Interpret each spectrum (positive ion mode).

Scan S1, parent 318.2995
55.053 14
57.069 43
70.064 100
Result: Ion formula C18H40NO3+; adduct and structure open. (p = 0.94). RT = 773 s

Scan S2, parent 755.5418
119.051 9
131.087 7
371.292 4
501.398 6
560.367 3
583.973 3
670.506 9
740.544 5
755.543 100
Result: Not annotated. RT = 790 s

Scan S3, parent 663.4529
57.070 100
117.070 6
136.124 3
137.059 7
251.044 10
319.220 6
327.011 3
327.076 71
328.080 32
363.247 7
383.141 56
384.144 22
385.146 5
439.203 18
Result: Ion C42H64O4P+, likely [M+H]+ of C42H63O4P; structure open. Likely class: Organic phosphoric acids and derivatives. (p = 0.94). RT = 720 s.
Ranked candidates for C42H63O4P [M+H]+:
- Tris(2,4-di-tert-butylphenyl)phosphate, CC(C)(C)c1ccc(OP(=O)(Oc2ccc(C(C)(C)C)cc2C(C)(C)C)Oc2ccc(C(C)(C)C)cc2C(C)(C)C)c(C(C)(C)C)c1 (0.45)
- tris[2-(2,4,4-trimethylpentan-2-yl)phenyl] phosphate, CC(C)(C)CC(C)(C)c1ccccc1OP(=O)(Oc1ccccc1C(C)(C)CC(C)(C)C)Oc1ccccc1C(C)(C)CC(C)(C)C (0.05)
- other (0.50)

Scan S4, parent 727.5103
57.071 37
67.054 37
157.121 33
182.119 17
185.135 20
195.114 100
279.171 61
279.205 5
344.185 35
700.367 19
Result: Unknown. RT = 721 s

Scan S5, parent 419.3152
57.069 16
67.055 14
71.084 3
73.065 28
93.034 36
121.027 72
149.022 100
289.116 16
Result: Ion C26H43O4+, likely [M+H]+ of C26H42O4; structure open. Likely class: Benzene and substituted derivatives. (p = 0.93). RT = 789 s.
Ranked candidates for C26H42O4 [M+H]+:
- Diisononyl phthalate, CC(C)CCCCCCOC(=O)c1ccccc1C(=O)OCCCCCCC(C)C (0.14)
- Octyl decyl phthalate, CCCCCCCCCCOC(=O)c1ccccc1C(=O)OCCCCCCCC (0.10)
- Dinonyl phthalate, CCCCCCCCCOC(=O)c1ccccc1C(=O)OCCCCCCCCC (0.04)
- 1-O-heptyl 2-O-undecyl benzene-1,2-dicarboxylate, CCCCCCCCCCCOC(=O)c1ccccc1C(=O)OCCCCCCC (0.04)
- other (0.68)

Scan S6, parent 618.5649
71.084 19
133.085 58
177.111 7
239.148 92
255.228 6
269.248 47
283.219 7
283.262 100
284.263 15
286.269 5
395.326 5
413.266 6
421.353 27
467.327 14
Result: No annotation. RT = 786 s

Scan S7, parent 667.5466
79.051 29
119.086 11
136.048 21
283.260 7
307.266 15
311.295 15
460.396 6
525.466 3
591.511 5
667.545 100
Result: No confident match or formula. RT = 782 s

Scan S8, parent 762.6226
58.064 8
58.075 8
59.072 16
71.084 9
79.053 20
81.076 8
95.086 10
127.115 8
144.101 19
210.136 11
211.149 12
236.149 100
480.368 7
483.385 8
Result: DGTS or DGTA betaine lipid; DGTS 36:3; C46H83NO7; [M+H]+. RT = 724 s

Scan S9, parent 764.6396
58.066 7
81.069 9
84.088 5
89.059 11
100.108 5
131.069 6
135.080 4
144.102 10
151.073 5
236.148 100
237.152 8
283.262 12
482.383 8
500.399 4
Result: Fragment formulas: 283.262 C18H35O2+, 236.148 C10H22NO5+, 144.102 C7H14NO2+. Lipid: DGTS 36:2 (C46H85NO7, [M+H]+). RT = 788 s

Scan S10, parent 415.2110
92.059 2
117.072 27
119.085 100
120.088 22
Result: Ion formula C24H31O6+; adduct and structure open. (p = 0.94). RT = 816 s

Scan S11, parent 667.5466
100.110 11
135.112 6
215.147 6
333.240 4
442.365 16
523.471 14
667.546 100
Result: Not annotated. RT = 775 s

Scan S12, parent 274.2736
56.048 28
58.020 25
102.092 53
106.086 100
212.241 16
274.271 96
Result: Unassigned. RT = 778 s

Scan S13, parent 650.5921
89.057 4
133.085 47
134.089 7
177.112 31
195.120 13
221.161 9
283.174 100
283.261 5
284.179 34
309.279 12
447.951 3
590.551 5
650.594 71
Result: Unknown. RT = 720 s

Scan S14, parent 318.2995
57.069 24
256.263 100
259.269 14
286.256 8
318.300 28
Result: Ion formula C18H40NO3+; adduct and structure open. (p = 0.94). RT = 782 s

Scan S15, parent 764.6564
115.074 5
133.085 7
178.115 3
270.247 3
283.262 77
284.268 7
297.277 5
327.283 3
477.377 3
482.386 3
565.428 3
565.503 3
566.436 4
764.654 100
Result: Not annotated. RT = 803 s

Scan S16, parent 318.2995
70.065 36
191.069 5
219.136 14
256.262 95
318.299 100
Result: Ion formula C18H40NO3+; adduct and structure open. (p = 0.98). RT = 797 s.
Ranked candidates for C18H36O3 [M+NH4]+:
- 10(S)-Hydroxyoctadecanoic acid, CCCCCCCCC(O)CCCCCCCCC(=O)O (0.11)
- 8-hydroxyoctadecanoic acid, CCCCCCCCCCC(O)CCCCCCC(=O)O (0.05)
- other (0.84)

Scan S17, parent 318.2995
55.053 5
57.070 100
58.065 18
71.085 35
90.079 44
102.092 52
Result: Fragments: 71.085 C5H11+, 57.070 C4H9+. Ion formula C18H40NO3+; adduct and structure open. (p = 1.00). RT = 814 s

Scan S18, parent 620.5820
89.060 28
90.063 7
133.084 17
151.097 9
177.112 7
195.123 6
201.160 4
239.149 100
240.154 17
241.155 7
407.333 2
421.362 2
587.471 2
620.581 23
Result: Unassigned. RT = 777 s

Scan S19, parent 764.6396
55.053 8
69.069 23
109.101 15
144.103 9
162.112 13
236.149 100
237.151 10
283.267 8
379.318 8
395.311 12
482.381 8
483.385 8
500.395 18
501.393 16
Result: Fragments are those of a DGTS or DGTA betaine lipid. Mass fits DGTS 36:2, C46H85NO7, as [M+H]+. RT = 813 s

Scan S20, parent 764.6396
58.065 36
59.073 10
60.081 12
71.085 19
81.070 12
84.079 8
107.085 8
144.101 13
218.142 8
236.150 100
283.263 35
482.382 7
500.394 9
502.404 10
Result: Fragments are those of a DGTS or DGTA betaine lipid. Mass fits DGTS 36:2, C46H85NO7, as [M+H]+. RT = 810 s

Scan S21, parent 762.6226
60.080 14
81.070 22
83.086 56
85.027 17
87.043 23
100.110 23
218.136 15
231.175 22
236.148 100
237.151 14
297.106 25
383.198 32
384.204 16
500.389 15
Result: DGTS or DGTA betaine lipid; DGTS 36:3; C46H83NO7; [M+H]+. RT = 731 s

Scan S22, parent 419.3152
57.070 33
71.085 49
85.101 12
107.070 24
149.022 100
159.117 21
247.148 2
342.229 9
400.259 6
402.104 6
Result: Ion C26H43O4+; neutral C26H42O4, RDBE 6; structure open. RT = 741 s

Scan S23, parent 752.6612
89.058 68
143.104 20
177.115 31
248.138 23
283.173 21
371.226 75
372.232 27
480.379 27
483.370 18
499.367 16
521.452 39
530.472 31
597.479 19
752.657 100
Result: Not annotated. RT = 738 s

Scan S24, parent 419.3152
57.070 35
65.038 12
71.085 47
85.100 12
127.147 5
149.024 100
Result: [M+H]+, C26H42O4, C(CCCCCOC(=O)c1ccccc1C(=O)OCCCCCCC(C)C)C(C)C, Diisononyl phthalate [level 2] No standard was run, so an isomer is possible. Class: Benzenoids > Benzene and substituted derivatives. RT = 733 s

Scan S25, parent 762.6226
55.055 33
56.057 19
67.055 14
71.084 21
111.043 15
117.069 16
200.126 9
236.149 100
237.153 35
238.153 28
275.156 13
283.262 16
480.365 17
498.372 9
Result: Fragment formulas: 283.262 C18H35O2+, 236.149 C10H22NO5+, 117.069 C9H9+, 67.055 C5H7+, 55.055 C4H7+. DGTS or DGTA betaine lipid; DGTS 36:3; C46H83NO7; [M+H]+. RT = 722 s

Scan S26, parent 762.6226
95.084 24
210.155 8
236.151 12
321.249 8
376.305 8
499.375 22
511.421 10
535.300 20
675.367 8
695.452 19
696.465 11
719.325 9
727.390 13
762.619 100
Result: Not annotated. RT = 731 s

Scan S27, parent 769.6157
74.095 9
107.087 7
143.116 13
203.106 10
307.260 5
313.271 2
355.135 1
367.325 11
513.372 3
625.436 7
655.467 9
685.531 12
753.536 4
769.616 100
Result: No annotation. RT = 795 s

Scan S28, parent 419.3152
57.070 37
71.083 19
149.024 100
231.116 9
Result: Ion formula C26H43O4+; adduct and structure open. Likely class: Benzene and substituted derivatives. (p = 1.00). RT = 774 s.
Ranked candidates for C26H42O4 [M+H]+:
- Diisononyl phthalate, CC(C)CCCCCCOC(=O)c1ccccc1C(=O)OCCCCCCC(C)C (0.32)
- Dinonyl phthalate, CCCCCCCCCOC(=O)c1ccccc1C(=O)OCCCCCCCCC (0.04)
- Octyl decyl phthalate, CCCCCCCCCCOC(=O)c1ccccc1C(=O)OCCCCCCCC (0.04)
- other (0.60)

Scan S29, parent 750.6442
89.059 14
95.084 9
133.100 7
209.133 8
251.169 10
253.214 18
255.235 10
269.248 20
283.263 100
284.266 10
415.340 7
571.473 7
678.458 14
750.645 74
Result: Unassigned. RT = 757 s

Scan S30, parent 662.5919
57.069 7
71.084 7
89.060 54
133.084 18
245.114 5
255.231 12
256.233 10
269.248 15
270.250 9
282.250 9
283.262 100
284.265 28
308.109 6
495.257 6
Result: Unknown. RT = 772 s

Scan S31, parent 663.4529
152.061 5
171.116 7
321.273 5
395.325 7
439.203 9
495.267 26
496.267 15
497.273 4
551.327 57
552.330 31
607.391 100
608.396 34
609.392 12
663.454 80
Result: Main product ions: 607.391 C38H56O4P+, 551.327 C34H48O4P+, 495.267 C30H40O4P+, 439.203 C26H32O4P+. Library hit: Tris(2,4-di-tert-butylphenyl)phosphate; C42H63O4P; [M+H]+; CC(C)(C)c1ccc(OP(=O)(Oc2ccc(C(C)(C)C)cc2C(C)(C)C)Oc2ccc(C(C)(C)C)cc2C(C)(C)C)c(C(C)(C)C)c1. Compound class: Organic phosphoric acids and derivatives. RT = 720 s

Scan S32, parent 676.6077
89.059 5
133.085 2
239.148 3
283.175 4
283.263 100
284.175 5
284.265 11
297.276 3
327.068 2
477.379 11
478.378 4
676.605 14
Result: Unassigned. RT = 820 s

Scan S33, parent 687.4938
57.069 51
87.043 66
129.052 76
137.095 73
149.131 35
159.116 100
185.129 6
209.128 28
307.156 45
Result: No confident match or formula. RT = 814 s

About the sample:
Species: Tunicata
MS platform: 6545 Q-TOF LC/MS
Study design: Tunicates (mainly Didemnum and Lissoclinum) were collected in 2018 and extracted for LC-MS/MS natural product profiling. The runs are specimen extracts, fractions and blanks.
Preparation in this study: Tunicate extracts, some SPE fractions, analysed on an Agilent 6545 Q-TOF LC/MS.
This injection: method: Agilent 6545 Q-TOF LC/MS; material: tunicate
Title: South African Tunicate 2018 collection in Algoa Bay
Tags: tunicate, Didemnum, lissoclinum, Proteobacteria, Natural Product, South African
